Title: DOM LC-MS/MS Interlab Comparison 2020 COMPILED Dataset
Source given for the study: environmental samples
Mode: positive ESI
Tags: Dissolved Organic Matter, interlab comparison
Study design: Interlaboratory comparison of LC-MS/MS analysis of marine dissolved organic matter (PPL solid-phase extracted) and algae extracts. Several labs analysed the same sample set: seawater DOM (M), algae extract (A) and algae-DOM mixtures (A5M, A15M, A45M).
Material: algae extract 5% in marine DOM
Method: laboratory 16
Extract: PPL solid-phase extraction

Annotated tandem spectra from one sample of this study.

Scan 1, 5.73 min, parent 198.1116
124.075:100 (C7H10NO+ loss of C3H6O2);136.119:3;138.091:20 (C8H12NO+ loss of C2H4O2);166.085:11 (C9H12NO2+ loss of CH4O);180.110:7;198.111:37 (C10H16NO3+ precursor)
What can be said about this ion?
C10H16NO3+; most likely C10H15NO3 as [M+H]+. No structure assigned. Confidence 0.73.

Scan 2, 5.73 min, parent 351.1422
157.100:22 (C12H13+);199.111:21 (C14H15O+);213.090:20 (C14H13O2+);217.085:20 (C13H13O3+);217.121:22 (C14H17O2+);227.105:24 (C15H15O2+);231.099:26;241.121:20 (C16H17O2+);245.116:34 (C15H17O3+);259.096:27 (C15H15O4+ loss of C3H8O3);259.131:21 (C16H19O3+ loss of C2H4O4);273.111:26 (C16H17O4+ loss of C2H6O3);287.127:35 (C17H19O4+ loss of CH2O2 + H2O);291.123:28 (C16H19O5+ loss of C2H4O2);305.137:40 (C17H21O5+ loss of CH2O2);319.119:33;333.132:48 (C18H21O6+ loss of H2O);351.144:100 (C18H23O7+ precursor)
What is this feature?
C18H23O7+; most likely C18H22O7 as [M+H]+. No structure assigned. Confidence 0.72.
Possible structures for C18H22O7 [M+H]+ (probability): CCC1=CC(C(=O)O)C2C(=O)C(C(=O)OC)=C(CC)C2C1C(=O)OC: 0.07 | CCc1oc(=O)cc2c1CC1OC(=O)C3(C)C(O)C(O)C(O)C2(C)C13: 0.04 | something else: 0.89

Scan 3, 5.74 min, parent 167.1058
55.018:6 (C3H3O+);79.054:38 (C6H7+ loss of C4H8O2);81.069:13 (C6H9+ loss of C4H6O2);83.049:6 (C5H7O+ loss of C5H8O);91.054:12 (C7H7+ loss of C3H8O2);93.069:36 (C7H9+ loss of C3H6O2);97.064:5 (C6H9O+ loss of C4H6O);105.069:21 (C8H9+ loss of C2H6O2);107.048:10 (C7H7O+ loss of C3H8O);107.085:100 (C8H11+ loss of C2H4O2);109.064:36 (C7H9O+ loss of C3H6O);121.064:6 (C8H9O+ loss of C2H6O);121.100:42 (C9H13+ loss of CH2O2);125.095:23 (C8H13O+ loss of C2H2O);131.085:32 (C10H11+ loss of 2 H2O);135.043:11;149.095:99 (C10H13O+ loss of H2O);167.106:33 (C10H15O2+ precursor)
Which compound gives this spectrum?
The ion is C10H15O2+. May be an in-source fragment. Confidence 1.00.

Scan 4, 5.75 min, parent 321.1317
145.101:24 (C11H13+);157.100:24 (C12H13+);159.079:26 (C11H11O+);173.095:36 (C12H13O+);187.074:28 (C12H11O2+);187.111:32 (C13H15O+);201.090:39 (C13H13O2+);201.126:24 (C14H17O+);215.105:45 (C14H15O2+);229.084:24 (C14H13O3+ loss of C3H8O3);229.120:30;243.099:35;257.115:33 (C16H17O3+ loss of CH2O2 + H2O);261.112:37 (C15H17O4+ loss of C2H4O2);275.126:48 (C16H19O4+ loss of CH2O2);289.113:27;303.122:43 (C17H19O5+ loss of H2O);321.134:100 (C17H21O6+ precursor)
What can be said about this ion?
The ion is C17H21O6+. Confidence 1.00.

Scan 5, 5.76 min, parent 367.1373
83.049:27 (C5H7O+);189.090:27 (C12H13O2+);201.090:42 (C13H13O2+);215.105:45 (C14H15O2+);219.099:30;229.085:35 (C14H13O3+);243.100:39 (C15H15O3+);247.094:31;261.110:41 (C15H17O4+);271.095:28 (C16H15O4+ loss of C2H8O4);275.127:38 (C16H19O4+ loss of C2H4O4);289.106:44 (C16H17O5+ loss of C2H6O3);303.122:38 (C17H19O5+ loss of CH2O2 + H2O);307.118:29 (C16H19O6+ loss of C2H4O2);321.132:38 (C17H21O6+ loss of CH2O2);335.116:39;349.124:44;367.138:100 (C18H23O8+ precursor)
Annotation?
C18H23O8+; most likely C18H22O8 as [M+H]+. No structure assigned. Confidence 0.96.

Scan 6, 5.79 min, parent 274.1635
99.043:9 (C5H7O2+);101.059:44 (C5H9O2+);109.064:14 (C7H9O+);111.043:38 (C6H7O2+);111.080:47 (C7H11O+);113.059:66 (C6H9O2+);147.116:12 (C11H15+);151.111:16 (C10H15O+);169.121:11 (C10H17O2+);175.111:19 (C12H15O+ loss of CH9NO4);183.137:7 (C11H19O2+ loss of C2H5NO3);193.121:71 (C12H17O2+ loss of CH7NO3);203.105:14 (C13H15O2+ loss of H9NO3);211.131:37 (C12H19O3+ loss of CH5NO2);214.178:10;221.116:54 (C13H17O3+ loss of 2 H2O + NH3);239.126:100 (C13H19O4+ loss of H2O + NH3);257.137:30 (C13H21O5+ loss of NH3)
Identity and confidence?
C13H24NO5+; most likely C13H20O5 as [M+NH4]+. No structure assigned. Confidence 0.99.
Possible structures for C13H20O5 [M+NH4]+ (probability): CC1CC(C)(C2OC(=O)C(C)C(O)C2C)OC1=O: 0.37 | CC(=O)C1(C)CC2(O)CC(C)(C(C)=O)OC2(C)O1: 0.08 | something else: 0.55

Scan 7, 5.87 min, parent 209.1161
93.069:21 (C7H9+);99.043:38 (C5H7O2+);107.085:25 (C8H11+);109.064:24 (C7H9O+);111.043:16 (C6H7O2+ loss of C6H10O);121.064:21 (C8H9O+ loss of C4H8O2);121.100:26 (C9H13+ loss of C3H4O3);131.085:19 (C10H11+ loss of C2H6O3);135.080:34 (C9H11O+ loss of C3H6O2);145.100:25;149.059:33 (C9H9O2+ loss of C3H8O);149.095:80 (C10H13O+ loss of C2H4O2);163.074:19 (C10H11O2+ loss of C2H6O);163.111:47 (C11H15O+ loss of CH2O2);173.095:29 (C12H13O+ loss of 2 H2O);177.089:25;191.105:100 (C12H15O2+ loss of H2O);209.116:54 (C12H17O3+ precursor)
Which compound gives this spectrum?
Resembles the [M+H-H2O]+ spectrum of 5-(6-Methyl-6-hydroxyheptyl)furan-2(5H)-one (CC(C)(O)CCCCCC1C=CC(=O)O1, m/z 195.1380); the precursor differs by +O -H2. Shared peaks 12, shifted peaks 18. Ion formula C12H17O3+. The formula is firmer than the structure.

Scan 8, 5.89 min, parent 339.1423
145.100:32 (C11H13+);173.095:37 (C12H13O+);187.074:33 (C12H11O2+);187.111:36 (C13H15O+);191.105:34 (C12H15O2+);201.090:42 (C13H13O2+);205.085:35 (C12H13O3+);215.105:50 (C14H15O2+);219.100:39 (C13H15O3+);233.115:51 (C14H17O3+);243.100:36 (C15H15O3+ loss of C2H8O4);261.110:53;275.126:48 (C16H19O4+ loss of CH2O2 + H2O);279.123:37 (C15H19O5+ loss of C2H4O2);293.137:39 (C16H21O5+ loss of CH2O2);307.123:45;321.132:58 (C17H21O6+ loss of H2O);339.142:100 (C17H23O7+ precursor)
Identity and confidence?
C17H23O7+; most likely C17H22O7 as [M+H]+. No structure assigned. Confidence 0.92.

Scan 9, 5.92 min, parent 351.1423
157.100:22 (C12H13+);203.105:30 (C13H15O2+);213.090:24 (C14H13O2+);217.085:27 (C13H13O3+);217.120:24 (C14H17O2+);227.105:37 (C15H15O2+);231.100:31 (C14H15O3+);245.116:43 (C15H17O3+);259.094:25 (C15H15O4+ loss of C3H8O3);259.132:25 (C16H19O3+ loss of C2H4O4);273.111:35 (C16H17O4+ loss of C2H6O3);287.126:41 (C17H19O4+ loss of CH2O2 + H2O);291.124:26;305.137:41 (C17H21O5+ loss of CH2O2);315.121:22 (C18H19O5+ loss of 2 H2O);319.120:33;333.133:47 (C18H21O6+ loss of H2O);351.143:100 (C18H23O7+ precursor)
Identity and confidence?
C18H23O7+; most likely C18H22O7 as [M+H]+. No structure assigned. Confidence 0.91.
Possible structures for C18H22O7 [M+H]+ (probability): CCc1oc(=O)cc2c1CC1OC(=O)C3(C)C(O)C(O)C(O)C2(C)C13: 0.07 | CC1C(=O)OC2CC34C5CC(C(C)(C)C)C3C(=O)OC4(C(=O)O5)C21O: 0.04 | something else: 0.89

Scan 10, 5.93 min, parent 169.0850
81.069:35 (C6H9+ loss of C3H4O3);91.054:63 (C7H7+ loss of C2H6O3);95.049:5 (C6H7O+ loss of C3H6O2);99.080:13 (C6H11O+ loss of C3H2O2);109.064:100 (C7H9O+ loss of C2H4O2);127.075:8 (C7H11O2+ loss of C2H2O);137.059:21 (C8H9O2+ loss of CH4O);141.090:9 (C8H13O2+ loss of CO);151.074:7 (C9H11O2+ loss of H2O);169.085:48 (C9H13O3+ precursor)
Which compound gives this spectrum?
The ion is C9H13O3+. Confidence 1.00.

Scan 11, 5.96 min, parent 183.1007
55.018:7 (C3H3O+);81.069:10 (C6H9+);95.049:9 (C6H7O+ loss of C4H8O2);95.085:23 (C7H11+ loss of C3H4O3);105.069:16 (C8H9+ loss of C2H6O3);107.085:6 (C8H11+ loss of C2H4O3);109.064:100 (C7H9O+ loss of C3H6O2);109.101:9 (C8H13+ loss of C2H2O3);113.059:6;123.043:11 (C7H7O2+ loss of C3H8O);123.080:90 (C8H11O+ loss of C2H4O2);123.116:7;137.095:12;151.038:6;151.074:32 (C9H11O2+ loss of CH4O);155.974:7;165.090:11 (C10H13O2+ loss of H2O);183.100:15 (C10H15O3+ precursor)
Which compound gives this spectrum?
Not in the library, but it fragments like Methyl jasmonate (CCC=CCC1C(=O)CCC1CC(=O)OC) offset by -42.0470 = -C3H6. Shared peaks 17, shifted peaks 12. Ion C10H15O3+, neutral C10H14O3. The formula is firmer than the structure.

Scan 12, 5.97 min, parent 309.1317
57.033:13 (C3H5O+);59.049:100 (C3H7O+);117.090:18 (C6H13O2+);161.095:12 (C11H13O+);175.075:13 (C11H11O2+);175.110:11 (C12H15O+);189.090:15 (C12H13O2+);203.069:12 (C12H11O3+);203.105:20 (C13H15O2+);217.084:11 (C13H13O3+ loss of C3H8O3);217.120:14 (C14H17O2+ loss of C2H4O4);231.100:16 (C14H15O3+ loss of C2H6O3);245.115:15 (C15H17O3+ loss of CH2O2 + H2O);249.032:15;249.109:14;263.127:15 (C15H19O4+ loss of CH2O2);291.122:20 (C16H19O5+ loss of H2O);309.133:34 (C16H21O6+ precursor)
Best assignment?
C16H21O6+; most likely C16H20O6 as [M+H]+. No structure assigned. Confidence 0.92.

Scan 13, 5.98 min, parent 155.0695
55.054:6 (C4H7+);67.054:66 (C5H7+ loss of C3H4O3);71.049:8 (C4H7O+ loss of C4H4O2);79.054:6 (C6H7+ loss of C2H4O3);81.069:38 (C6H9+ loss of C2H2O3);85.064:35 (C5H9O+ loss of C3H2O2);91.054:10 (C7H7+ loss of CH2O2 + H2O);93.069:4 (C7H9+ loss of CH2O3);95.049:69 (C6H7O+ loss of C2H4O2);95.085:19;109.064:54 (C7H9O+ loss of CH2O2);109.101:49;113.059:18 (C6H9O2+ loss of C2H2O);123.043:9 (C7H7O2+ loss of CH4O);127.075:31 (C7H11O2+ loss of CO);137.059:19 (C8H9O2+ loss of H2O);137.095:5;155.069:100 (C8H11O3+ precursor)
Best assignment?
The ion is C8H11O3+. Confidence 1.00.

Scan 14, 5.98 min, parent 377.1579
157.100:18 (C12H13+);211.111:19 (C15H15O+);215.106:19 (C14H15O2+);229.121:18 (C15H17O2+);257.116:22 (C16H17O3+);271.095:21 (C16H15O4+);271.131:22 (C17H19O3+);285.111:24 (C17H17O4+ loss of C3H8O3);285.147:21 (C18H21O3+ loss of C2H4O4);299.090:17 (C17H15O5+ loss of C3H10O2);299.126:28 (C18H19O4+ loss of C2H6O3);313.141:28 (C19H21O4+ loss of CH2O2 + H2O);317.102:18 (C17H17O6+ loss of C3H8O);317.139:19 (C18H21O5+ loss of C2H4O2);331.152:30 (C19H23O5+ loss of CH2O2);345.139:21;359.148:36 (C20H23O6+ loss of H2O);377.161:100 (C20H25O7+ precursor)
What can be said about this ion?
The ion is C20H25O7+. Confidence 1.00.

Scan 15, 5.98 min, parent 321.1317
145.100:15 (C11H13+);157.100:16 (C12H13+);171.116:13 (C13H15+);173.095:19 (C12H13O+);187.075:14 (C12H11O2+);187.110:20 (C13H15O+);201.089:23 (C13H13O2+);215.105:28 (C14H15O2+);229.120:23 (C15H17O2+ loss of C2H4O4);233.115:17 (C14H17O3+ loss of C3H4O3);243.100:23 (C15H15O3+ loss of C2H6O3);257.116:17 (C16H17O3+ loss of CH2O2 + H2O);261.112:24 (C15H17O4+ loss of C2H4O2);275.126:30 (C16H19O4+ loss of CH2O2);289.112:15;303.122:26 (C17H19O5+ loss of H2O);303.158:15;321.133:100 (C17H21O6+ precursor)
Which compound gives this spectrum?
The ion is C17H21O6+. Confidence 1.00.

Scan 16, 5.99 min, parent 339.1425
173.095:46 (C12H13O+);177.090:42 (C11H13O2+);187.111:39 (C13H15O+);189.090:38 (C12H13O2+);191.106:35 (C12H15O2+);201.090:55 (C13H13O2+);205.084:44 (C12H13O3+);215.105:52 (C14H15O2+);219.099:43 (C13H15O3+);233.115:53;261.111:63 (C15H17O4+ loss of C2H6O3);275.126:56 (C16H19O4+ loss of CH2O2 + H2O);279.120:39;293.137:38 (C16H21O5+ loss of CH2O2);303.121:38 (C17H19O5+ loss of 2 H2O);307.121:38;321.131:58 (C17H21O6+ loss of H2O);339.141:100 (C17H23O7+ precursor)
Which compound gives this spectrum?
C17H23O7+; most likely C17H22O7 as [M+H]+. No structure assigned. Confidence 0.93.

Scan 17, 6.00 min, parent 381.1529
173.095:34 (C12H13O+);201.089:36 (C13H13O2+);215.105:43 (C14H15O2+);229.120:35 (C15H17O2+);243.100:39 (C15H15O3+);257.115:47 (C16H17O3+);271.130:30;275.127:31 (C16H19O4+);285.110:46 (C17H17O4+ loss of C2H8O4);289.106:34 (C16H17O5+ loss of C3H8O3);299.126:34 (C18H19O4+ loss of CH6O4);303.121:53 (C17H19O5+ loss of C2H6O3);317.136:41 (C18H21O5+ loss of CH2O2 + H2O);321.132:35 (C17H21O6+ loss of C2H4O2);335.148:40 (C18H23O6+ loss of CH2O2);349.136:43;363.144:51 (C19H23O7+ loss of H2O);381.155:100 (C19H25O8+ precursor)
What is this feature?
C19H25O8+; most likely C19H24O8 as [M+H]+. No structure assigned. Confidence 0.88.

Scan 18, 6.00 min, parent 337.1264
173.095:34 (C12H13O+);185.095:36 (C13H13O+);189.090:39 (C12H13O2+);203.105:44 (C13H15O2+);213.090:36 (C14H13O2+);217.084:48 (C13H13O3+);217.120:39 (C14H17O2+);231.099:47;245.115:52;259.095:50 (C15H15O4+ loss of C2H6O3);273.111:38 (C16H17O4+ loss of CH2O2 + H2O);273.147:37;277.108:49 (C15H17O5+ loss of C2H4O2);291.121:53 (C16H19O5+ loss of CH2O2);305.146:37;319.116:45 (C17H19O6+ loss of H2O);319.153:49;337.127:100 (C17H21O7+ precursor)
Best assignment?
The ion is C17H21O7+. Confidence 0.99.

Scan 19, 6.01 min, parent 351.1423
157.100:25 (C12H13+);189.090:29 (C12H13O2+);199.110:31 (C14H15O+);201.089:25 (C13H13O2+);213.090:27 (C14H13O2+);217.085:27 (C13H13O3+);217.121:29 (C14H17O2+);227.105:31 (C15H15O2+);231.100:31 (C14H15O3+);245.116:39 (C15H17O3+);259.132:33 (C16H19O3+ loss of C2H4O4);273.111:40 (C16H17O4+ loss of C2H6O3);287.126:36 (C17H19O4+ loss of CH2O2 + H2O);291.123:33 (C16H19O5+ loss of C2H4O2);305.137:43 (C17H21O5+ loss of CH2O2);319.123:34;333.132:38 (C18H21O6+ loss of H2O);351.144:100 (C18H23O7+ precursor)
Identity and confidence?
C18H23O7+; most likely C18H22O7 as [M+H]+. No structure assigned. Confidence 0.90.

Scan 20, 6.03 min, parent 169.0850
55.018:4;67.054:4;79.054:5 (C6H7+ loss of C3H6O3);81.069:35 (C6H9+ loss of C3H4O3);83.049:3;91.054:11 (C7H7+ loss of C2H6O3);93.069:3;95.049:10 (C6H7O+ loss of C3H6O2);95.085:32 (C7H11+ loss of C2H2O3);99.080:11 (C6H11O+ loss of C3H2O2);105.069:3;109.064:60 (C7H9O+ loss of C2H4O2);123.080:32 (C8H11O+ loss of CH2O2);127.075:3;137.059:26 (C8H9O2+ loss of CH4O);141.090:100 (C8H13O2+ loss of CO);151.074:6 (C9H11O2+ loss of H2O);169.085:25 (C9H13O3+ precursor)
Identity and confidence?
The ion is C9H13O3+. Confidence 1.00.

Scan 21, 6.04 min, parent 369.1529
109.064:52 (C7H9O+);119.085:54 (C9H11+);151.074:50 (C9H11O2+);167.054:100 (C5H11O6+);189.090:55 (C12H13O2+);203.105:69 (C13H15O2+);217.084:66 (C13H13O3+);231.100:92 (C14H15O3+);245.115:84 (C15H17O3+);259.095:57 (C15H15O4+);263.087:52;273.110:78 (C16H17O4+ loss of C2H8O4);287.127:50 (C17H19O4+ loss of CH6O4);291.121:91 (C16H19O5+ loss of C2H6O3);299.060:71;319.117:50 (C17H19O6+ loss of CH6O2);333.131:66 (C18H21O6+ loss of 2 H2O);351.141:58 (C18H23O7+ loss of H2O)
What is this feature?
C18H25O8+; most likely C18H24O8 as [M+H]+. No structure assigned. Confidence 0.93.

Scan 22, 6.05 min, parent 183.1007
55.018:4;57.033:4;81.069:5 (C6H9+);95.049:5 (C6H7O+ loss of C4H8O2);95.085:13 (C7H11+ loss of C3H4O3);105.069:6 (C8H9+ loss of C2H6O3);109.064:100 (C7H9O+ loss of C3H6O2);109.101:4 (C8H13+ loss of C2H2O3);119.085:3;123.043:5 (C7H7O2+ loss of C3H8O);123.080:52 (C8H11O+ loss of C2H4O2);137.095:6;151.038:3;151.074:10;165.090:6 (C10H13O2+ loss of H2O);183.100:5 (C10H15O3+ precursor)
Identity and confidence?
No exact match. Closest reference: 2-Methyl-5-(prop-1-en-2-yl)cyclohex-3-enone, C=C(C)C1C=CC(C)C(=O)C1 ([M+H]+ 151.1117), shifted by +31.9898 (+O2). 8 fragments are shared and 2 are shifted. That gives C10H14O3 ([M+H]+). Most simply two more oxygens, position undetermined. Treat the relationship as a lead only.

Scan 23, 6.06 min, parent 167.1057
57.033:8 (C3H5O+);79.054:5 (C6H7+ loss of C4H8O2);93.069:7 (C7H9+ loss of C3H6O2);95.049:4;105.069:4 (C8H9+ loss of C2H6O2);107.048:100 (C7H7O+ loss of C3H8O);107.085:16 (C8H11+ loss of C2H4O2);121.100:8 (C9H13+ loss of CH2O2);149.095:13 (C10H13O+ loss of H2O);167.106:6 (C10H15O2+ precursor)
What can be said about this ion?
The ion is C10H15O2+. Confidence 1.00.

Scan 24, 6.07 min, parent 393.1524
215.105:20 (C14H15O2+);227.105:28 (C15H15O2+);241.120:24 (C16H17O2+);255.100:23 (C16H15O3+);269.116:26 (C17H17O3+);273.111:23 (C16H17O4+);283.131:25 (C18H19O3+);287.126:32 (C17H19O4+);301.106:20 (C17H17O5+ loss of C3H8O3);301.141:29 (C18H21O4+ loss of C2H4O4);315.121:32 (C18H19O5+ loss of C2H6O3);329.137:29 (C19H21O5+ loss of CH2O2 + H2O);333.133:22 (C18H21O6+ loss of C2H4O2);347.146:31 (C19H23O6+ loss of CH2O2);357.131:22 (C20H21O6+ loss of 2 H2O);361.131:22;375.141:45 (C20H23O7+ loss of H2O);393.152:100 (C20H25O8+ precursor)
What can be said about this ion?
C20H25O8+; most likely C20H24O8 as [M+H]+. No structure assigned. Confidence 0.91.

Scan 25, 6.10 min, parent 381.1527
201.090:29 (C13H13O2+);215.105:35 (C14H15O2+);229.084:29 (C14H13O3+);229.121:29 (C15H17O2+);243.100:33 (C15H15O3+);257.115:37 (C16H17O3+);271.131:27 (C17H19O3+);275.127:27 (C16H19O4+);285.110:34 (C17H17O4+ loss of C2H8O4);299.126:26 (C18H19O4+ loss of CH6O4);303.121:49 (C17H19O5+ loss of C2H6O3);317.136:45 (C18H21O5+ loss of CH2O2 + H2O);321.134:31 (C17H21O6+ loss of C2H4O2);335.147:28 (C18H23O6+ loss of CH2O2);345.130:26 (C19H21O6+ loss of 2 H2O);349.132:53;363.142:54 (C19H23O7+ loss of H2O);381.154:100 (C19H25O8+ precursor)
What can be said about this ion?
C19H25O8+; most likely C19H24O8 as [M+H]+. No structure assigned. Confidence 0.95.

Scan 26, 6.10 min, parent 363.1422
173.095:66 (C12H13O+);185.094:57 (C13H13O+);199.111:57 (C14H15O+);227.105:67 (C15H15O2+);231.100:72 (C14H15O3+);241.120:60 (C16H17O2+);245.115:73 (C15H17O3+);259.094:74;259.131:70 (C16H19O3+);273.111:64 (C16H17O4+ loss of C3H6O3);273.147:57 (C17H21O3+ loss of C2H2O4);287.127:95 (C17H19O4+ loss of C2H4O3);301.142:100 (C18H21O4+ loss of CH2O3);305.139:61 (C17H21O5+ loss of C2H2O2);319.115:67 (C17H19O6+ loss of C2H4O);319.152:93 (C18H23O5+ loss of CO2);329.136:59;347.148:99
Best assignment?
The ion is C19H23O7+. Confidence 0.98.

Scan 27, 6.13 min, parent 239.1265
95.049:100 (C6H7O+);107.048:37 (C7H7O+);119.085:33 (C9H11+);121.064:39 (C8H9O+);133.100:37 (C10H13+);149.059:74 (C9H9O2+ loss of C4H10O2);151.074:32 (C9H11O2+ loss of C4H8O2);161.095:72 (C11H13O+ loss of C2H6O3);165.090:45 (C10H13O2+ loss of C3H6O2);179.068:59;179.105:51 (C11H15O2+ loss of C2H4O2);181.085:33 (C10H13O3+ loss of C3H6O);189.090:53 (C12H13O2+ loss of CH6O2);193.085:32 (C11H13O3+ loss of C2H6O);193.121:45 (C12H17O2+ loss of CH2O2);207.100:67 (C12H15O3+ loss of CH4O);221.115:78 (C13H17O3+ loss of H2O);239.126:59 (C13H19O4+ precursor)
Best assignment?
The ion is C13H19O4+. Confidence 1.00.

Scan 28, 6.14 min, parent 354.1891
80.049:21 (C5H6N+);88.039:52 (C3H6NO2+);95.085:33 (C7H11+);102.054:8 (C4H8NO2+);140.070:12 (C7H10NO2+);155.105:9 (C9H15O2+);161.095:9 (C11H13O+);166.085:13 (C9H12NO2+);175.111:14 (C12H15O+);202.121:17 (C13H16NO+);203.105:14 (C13H15O2+);205.121:10 (C13H17O2+);230.116:8;234.147:18 (C14H20NO2+);262.142:22 (C15H20NO3+ loss of C3H8O3);294.168:81 (C16H24NO4+ loss of C2H4O2);322.163:8 (C17H24NO5+ loss of CH4O);354.189:100 (C18H28NO6+ precursor)
What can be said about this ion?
C18H28NO6+; most likely C18H27NO6 as [M+H]+. No structure assigned. Confidence 0.97.
Possible structures for C18H27NO6 [M+H]+ (probability): COC(=O)CC1C(C(C)=CC=CC(C)C(=O)OC)CNC1C(=O)OC (in silico): 0.14 | something else: 0.86

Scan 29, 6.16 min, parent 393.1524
199.110:20 (C14H15O+);201.090:20 (C13H13O2+);213.090:20 (C14H13O2+);227.105:23 (C15H15O2+);241.121:25 (C16H17O2+);255.099:26 (C16H15O3+);269.116:26 (C17H17O3+);273.111:24 (C16H17O4+);287.126:28 (C17H19O4+);301.105:24 (C17H17O5+ loss of C3H8O3);301.142:25 (C18H21O4+ loss of C2H4O4);315.121:29 (C18H19O5+ loss of C2H6O3);329.135:31;333.134:23 (C18H21O6+ loss of C2H4O2);347.147:35 (C19H23O6+ loss of CH2O2);361.132:38;375.142:42 (C20H23O7+ loss of H2O);393.152:100 (C20H25O8+ precursor)
Best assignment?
C20H25O8+; most likely C20H24O8 as [M+H]+. No structure assigned. Confidence 0.91.
